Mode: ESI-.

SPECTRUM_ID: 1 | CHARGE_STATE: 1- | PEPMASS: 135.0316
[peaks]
135.0316  62 "C5H3N4O- (precursor)"
92.0257  100 "C4H2N3- (loss of HNCO)"
65.0147  7 "C3HN2- (loss of C2H2N2O)"
Result: Ion formula C5H3N4O-; adduct and structure open. Class: Imidazopyrimidines. Estimated probability 1.00. RT 2.0 min. CE 40.

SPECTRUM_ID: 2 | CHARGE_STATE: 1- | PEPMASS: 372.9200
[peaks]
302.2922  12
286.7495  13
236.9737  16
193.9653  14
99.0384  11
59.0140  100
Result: Unknown. RT 2.8 min. CE 40.

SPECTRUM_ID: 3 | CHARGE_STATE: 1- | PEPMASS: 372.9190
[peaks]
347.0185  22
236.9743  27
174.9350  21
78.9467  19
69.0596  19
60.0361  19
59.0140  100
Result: No annotation. RT 6.1 min. CE 40.

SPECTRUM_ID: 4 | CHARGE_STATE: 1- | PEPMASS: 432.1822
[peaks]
320.8745  19
306.0772  100 "C10H16N3O6S- (loss of C8H14O)"
272.0900  37 "C10H14N3O6- (loss of C8H16OS)"
254.0796  19 "C10H12N3O5- (loss of C8H18O2S)"
223.8616  16
160.0081  26 "C5H6NO3S-"
143.0469  69 "C5H7N2O3-"
130.0529  17
128.0357  48 "C5H6NO3-"
105.0528  16
53.0679  18
Result: Ion C18H30N3O7S-, likely [M-H]- of C18H31N3O7S; structure open. Class: Carboxylic acids and derivatives. Estimated probability 0.94. RT 9.7 min. CE 40.
Possible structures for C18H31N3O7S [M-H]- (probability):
CCCCCC(CC=O)SCC(NC(=O)CCC(N)C(=O)O)C(=O)NCC(=O)O 0.19
other 0.81

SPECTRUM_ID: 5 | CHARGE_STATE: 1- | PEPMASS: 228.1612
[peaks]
228.1608  100 "C12H22NO3- (precursor)"
211.1345  38 "C12H19O3- (loss of NH3)"
167.1445  32 "C11H19O- (loss of CH3NO2)"
142.9262  9
141.9293  22
140.9310  9
Result: Ion C12H22NO3-, likely [M-H]- of C12H23NO3; structure open. Estimated probability 0.99. RT 10.1 min. CE 40.
Possible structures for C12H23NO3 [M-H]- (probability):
12-amino-12-oxododecanoic acid, NC(=O)CCCCCCCCCCC(=O)O (in silico) 0.20
other 0.80

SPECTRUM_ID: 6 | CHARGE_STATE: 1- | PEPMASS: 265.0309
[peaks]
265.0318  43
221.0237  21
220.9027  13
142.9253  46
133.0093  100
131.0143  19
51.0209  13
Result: Unassigned. RT 10.2 min. CE 40.

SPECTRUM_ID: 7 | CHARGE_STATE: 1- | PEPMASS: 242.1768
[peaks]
242.1768  100 "C13H24NO3- (precursor)"
226.1531  2
225.1500  35 "C13H21O3- (loss of NH3)"
224.1658  6 "C13H22NO2- (loss of H2O)"
198.1874  2 "C12H24NO- (loss of CO2)"
181.1603  31 "C12H21O- (loss of CH3NO2)"
142.9254  11
141.9286  5
140.9311  2
Result: Ion C13H24NO3-, likely [M-H]- of C13H25NO3; structure open. Class: Fatty Acyls. Estimated probability 0.97. RT 10.8 min. CE 40.
Possible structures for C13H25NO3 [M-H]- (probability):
13-amino-13-oxotridecanoic acid, NC(=O)CCCCCCCCCCCC(=O)O (in silico) 0.17
other 0.83

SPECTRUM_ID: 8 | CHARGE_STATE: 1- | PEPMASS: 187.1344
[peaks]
187.1344  27 "C10H19O3- (precursor)"
154.9485  13
143.9335  27
142.9259  14
125.0975  11 "C8H13O- (loss of C2H6O2)"
99.9265  12
59.0140  100 "C2H3O2- (loss of C8H16O)"
Result: Ion C10H19O3-, likely [M-H]- of C10H20O3; structure open. Estimated probability 0.99. RT 11.6 min. CE 40.
Possible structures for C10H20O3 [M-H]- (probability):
3-Hydroxydecanoic acid, CCCCCCCC(O)CC(=O)O 0.38
3-hydroxy-4,6-dimethyloctanoic acid, CCC(C)CC(C)C(O)CC(=O)O 0.03
other 0.59

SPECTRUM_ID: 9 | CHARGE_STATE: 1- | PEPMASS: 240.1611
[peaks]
240.1609  100 "C13H22NO3- (precursor)"
222.1502  56 "C13H20NO2- (loss of H2O)"
197.1555  15 "C12H21O2- (loss of HNCO)"
170.9021  8
142.9247  13
97.0170  42 "C4H3NO2-•"
96.0095  25 "C4H2NO2- (loss of C9H20O)"
59.0141  35 "C2H3O2- (loss of C11H19NO)"
Result: Ion C13H22NO3-, likely [M-H]- of C13H23NO3; structure open. Estimated probability 0.81. RT 11.7 min. CE 40.

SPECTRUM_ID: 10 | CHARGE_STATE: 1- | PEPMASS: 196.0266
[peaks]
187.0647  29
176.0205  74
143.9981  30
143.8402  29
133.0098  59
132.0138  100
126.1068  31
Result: Unassigned. RT 12.0 min. CE 40.

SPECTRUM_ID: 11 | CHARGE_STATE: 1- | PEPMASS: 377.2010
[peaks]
377.2052  43 "C18H33O6S- (precursor)"
295.2292  73 "C18H31O3- (loss of H2O3S)"
142.9252  8
80.9655  100 "HO3S-"
Result: Ion formula C18H33O6S-; adduct and structure open. Estimated probability 0.99. RT 12.0 min. CE 40.

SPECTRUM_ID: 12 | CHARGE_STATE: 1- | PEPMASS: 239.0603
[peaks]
223.0288  100 "C7H11O6S- (loss of CH4)"
149.0098  4 "C4H5O6- (loss of C4H10S)"
91.0224  9 "C3H7OS- (loss of C5H8O5)"
74.9910  10 "C2H3OS- (loss of C6H12O5)"
59.0140  10 "C2H3O2- (loss of C6H12O4S)"
Result: Best formula C8H16O6S as [M-H]-; not identified further. RT 12.2 min. CE 40.

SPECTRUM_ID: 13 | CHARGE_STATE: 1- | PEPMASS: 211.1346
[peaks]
211.1343  95 "C12H19O3- (precursor)"
185.9423  34
167.9292  63
167.1446  100 "C11H19O- (loss of CO2)"
166.9319  34
154.0638  97 "C8H10O3-•"
137.1800  30
111.0814  53 "C7H11O- (loss of C5H8O2)"
109.0657  40 "C7H9O- (loss of C5H10O2)"
94.9965  27
59.0142  38 "C2H3O2- (loss of C10H16O)"
Result: Ion C12H19O3-, likely [M-H]- of C12H20O3; structure open. Estimated probability 0.97. RT 12.2 min. CE 40.
Possible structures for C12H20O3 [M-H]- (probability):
3,3-dibutyloxolane-2,5-dione, CCCCC1(CCCC)CC(=O)OC1=O 0.09
3,4-ditert-butyloxolane-2,5-dione, CC(C)(C)C1C(=O)OC(=O)C1C(C)(C)C 0.06
3,3-bis(2-methylpropyl)oxolane-2,5-dione, CC(C)CC1(CC(C)C)CC(=O)OC1=O 0.05
other 0.80

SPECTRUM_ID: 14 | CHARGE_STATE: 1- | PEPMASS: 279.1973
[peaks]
279.1971  100 "C17H27O3- (precursor)"
261.1869  34 "C17H25O2- (loss of H2O)"
248.9156  2
235.2064  5
217.1968  22 "C16H25- (loss of CH2O3)"
204.9078  2
189.1648  11 "C14H21- (loss of C3H6O3)"
179.1081  55 "C11H15O2- (loss of C6H12O)"
163.1494  8 "C12H19- (loss of C5H8O3)"
142.9250  4
135.1182  24 "C10H15- (loss of C7H12O3)"
133.1030  4
133.0098  6
113.0974  13 "C7H13O- (loss of C10H14O2)"
107.0869  3
99.0820  5
59.0141  39 "C2H3O2-"
57.0347  5
Result: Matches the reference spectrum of FA 17:3;O: C17H28O3, ion [M-H]-. Only the carbons, unsaturation and extra oxygens of the chain are known. (fatty acid). RT 12.8 min. CE 40.

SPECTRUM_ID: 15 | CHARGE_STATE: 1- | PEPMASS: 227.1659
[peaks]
227.1659  100 "C13H23O3- (precursor)"
183.1755  42 "C12H23O- (loss of CO2)"
169.8822  10
140.9306  16
71.0504  31 "C4H7O- (loss of C9H16O2)"
Result: Ion formula C13H23O3-; adduct and structure open. Estimated probability 0.99. RT 12.9 min. CE 40.

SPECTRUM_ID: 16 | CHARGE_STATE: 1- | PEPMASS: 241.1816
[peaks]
241.1815  100 "C14H25O3- (precursor)"
234.2617  6
191.7913  7
169.1605  35 "C11H21O- (loss of C3H4O2)"
142.9254  9
141.9293  25
140.9309  17
71.0140  11 "C3H3O2- (loss of C11H22O)"
59.0140  84 "C2H3O2- (loss of C12H22O)"
57.0347  14 "C3H5O- (loss of C11H20O2)"
Result: Ion C14H25O3-, likely [M-H]- of C14H26O3; structure open. Class: Fatty Acyls. Estimated probability 0.99. RT 13.0 min. CE 40.
Possible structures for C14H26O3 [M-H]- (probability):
5-oxotetradecanoic acid, CCCCCCCCCC(=O)CCCC(=O)O 0.48
4,8-dimethyl-7-oxododecanoic acid, CCCCC(C)C(=O)CCC(C)CCC(=O)O 0.09
other 0.43

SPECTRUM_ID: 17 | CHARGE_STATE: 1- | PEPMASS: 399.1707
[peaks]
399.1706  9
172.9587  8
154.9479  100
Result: No confident match or formula. RT 13.0 min. CE 40.

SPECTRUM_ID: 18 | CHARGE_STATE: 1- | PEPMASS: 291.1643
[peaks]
291.1649  20 "C14H27O4S- (precursor)"
80.9654  100 "HO3S-"
Result: Ion formula C14H27O4S-; adduct and structure open. Estimated probability 0.92. RT 13.5 min. CE 40.

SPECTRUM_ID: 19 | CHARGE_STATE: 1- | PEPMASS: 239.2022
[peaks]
239.2025  100 "C15H27O2- (precursor)"
223.0283  12
182.0581  3
165.1867  4
116.9285  8
59.0141  44 "C2H3O2- (loss of C13H24)"
Result: Ion formula C15H27O2-; adduct and structure open. Estimated probability 0.99. RT 14.2 min. CE 40.

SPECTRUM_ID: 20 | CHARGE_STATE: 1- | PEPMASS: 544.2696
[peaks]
519.6241  5
457.2363  16 "C23H38O7P- (loss of C3H5NO2)"
275.8475  4
261.2329  5
216.9930  4
172.9677  5
171.0072  5 "C3H8O6P-"
152.9964  100 "C3H6O5P-"
79.8729  5
78.9593  35 "O3P-"
Result: Ion formula C26H43NO9P-; adduct and structure open. Class: Glycerophospholipids. Estimated probability 1.00. RT 14.2 min. CE 40.

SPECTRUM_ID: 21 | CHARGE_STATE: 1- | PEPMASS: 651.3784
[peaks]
519.3324  29 "C34H47O2S- (loss of C2H12O4S)"
325.1856  100 "C18H29O3S-"
302.2828  99
183.0129  40 "C8H7O3S-"
Result: Ion formula C36H59O6S2-; adduct and structure open. Class: Benzene and substituted derivatives. Another ion of the same compound would help confirm this. Estimated probability 0.94. RT 14.3 min. CE 40.

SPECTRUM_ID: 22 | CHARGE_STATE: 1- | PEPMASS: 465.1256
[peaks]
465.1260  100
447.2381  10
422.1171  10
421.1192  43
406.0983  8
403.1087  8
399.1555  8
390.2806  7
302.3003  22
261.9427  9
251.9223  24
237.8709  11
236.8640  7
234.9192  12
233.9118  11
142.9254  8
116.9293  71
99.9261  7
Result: No annotation. RT 14.3 min. CE 40.

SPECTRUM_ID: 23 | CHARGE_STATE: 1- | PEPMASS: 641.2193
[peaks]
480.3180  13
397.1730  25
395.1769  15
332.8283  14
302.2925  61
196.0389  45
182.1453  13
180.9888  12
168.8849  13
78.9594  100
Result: Unassigned. RT 14.4 min. CE 40.

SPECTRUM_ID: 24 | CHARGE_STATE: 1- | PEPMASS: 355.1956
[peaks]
355.1956  100 "C19H31O4S- (precursor)"
302.2837  3
275.2385  5 "C19H31O- (loss of SO3)"
199.0080  41 "C8H7O4S- (loss of C11H24)"
185.9998  2
79.9575  4
Result: Ion C19H31O4S-, likely [M-H]- of C19H32O4S; structure open. Estimated probability 0.92. RT 14.5 min. CE 40.

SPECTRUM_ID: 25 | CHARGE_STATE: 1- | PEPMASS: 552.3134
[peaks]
552.3118  57 "C29H47NO7P- (precursor)"
478.2936  15
327.2337  100 "C22H31O2-"
302.3055  11
302.2638  5
283.2437  45 "C21H31-"
255.2336  7 "C16H31O2-"
253.2186  16 "C16H29O2-"
242.0815  12 "C7H17NO6P-"
229.1956  6
224.0698  35 "C7H15NO5P-"
168.0440  8 "C4H11NO4P-"
152.9964  10 "C3H6O5P-"
78.9594  71 "O3P-"
59.0141  17 "C2H3O2-"
Result: Ion formula C29H47NO7P-; adduct and structure open. Class: Glycerophospholipids. Estimated probability 0.97. RT 14.5 min. CE 40.

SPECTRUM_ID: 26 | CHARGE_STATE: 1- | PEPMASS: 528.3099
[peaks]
528.3109  37 "C27H47NO7P- (precursor)"
303.2336  100 "C20H31O2-"
259.2439  7 "C19H31-"
242.0803  5 "C7H17NO6P-"
224.0697  13 "C7H15NO5P-"
168.0437  7 "C4H11NO4P-"
78.9593  32 "O3P-"
59.0140  6 "C2H3O2-"
Result: Ion C27H47NO7P-, likely [M-H]- of C27H48NO7P; structure open. Class: Glycerophospholipids. Estimated probability 0.98. RT 14.5 min. CE 40.

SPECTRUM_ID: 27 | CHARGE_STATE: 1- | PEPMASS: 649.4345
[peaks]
327.2335  100 "C22H31O2-"
283.2441  39 "C21H31-"
229.1962  6 "C17H25-"
59.0140  10 "C2H3O2-"
Result: C37H61O9- fits the precursor and fragments; [M-H]- of C37H62O9. Structure not assigned. RT 14.5 min. CE 40.

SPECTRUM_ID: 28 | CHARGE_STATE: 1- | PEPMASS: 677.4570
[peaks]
677.4567  98 "C44H62NaO4- (precursor)"
327.2335  100 "C22H31O2-"
283.2438  38 "C21H31-"
229.1964  4 "C17H25-"
59.0139  10 "C2H3O2-"
Result: Ion formula C44H62NaO4-; adduct and structure open. Another ion of the same compound would help confirm this. Estimated probability 0.96. RT 14.6 min. CE 40.

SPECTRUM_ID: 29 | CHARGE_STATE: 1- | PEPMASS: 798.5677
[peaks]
480.3105  52 "C23H47NO7P-"
303.2334  80 "C20H31O2-"
302.3006  5
259.2442  4 "C19H31-"
255.2337  100 "C16H31O2-"
78.9594  5 "O3P-"
Result: Ion formula C44H81NO9P-; adduct and structure open. Another ion of the same compound would help confirm this. Estimated probability 0.91. RT 14.6 min. CE 40.

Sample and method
Organism: Mus musculus
Instrument: Thermo Q Exactive HF hybrid Orbitrap
Material: anterior cingulate cortex
Genotype: Shank3b knockout
This injection: chromatography: Reversed phase; Thermo Hypersil GOLD aQ (100 x 2.1mm,1.9um); sample source: Anterior Cingulate Cortex; treatment: KO
Data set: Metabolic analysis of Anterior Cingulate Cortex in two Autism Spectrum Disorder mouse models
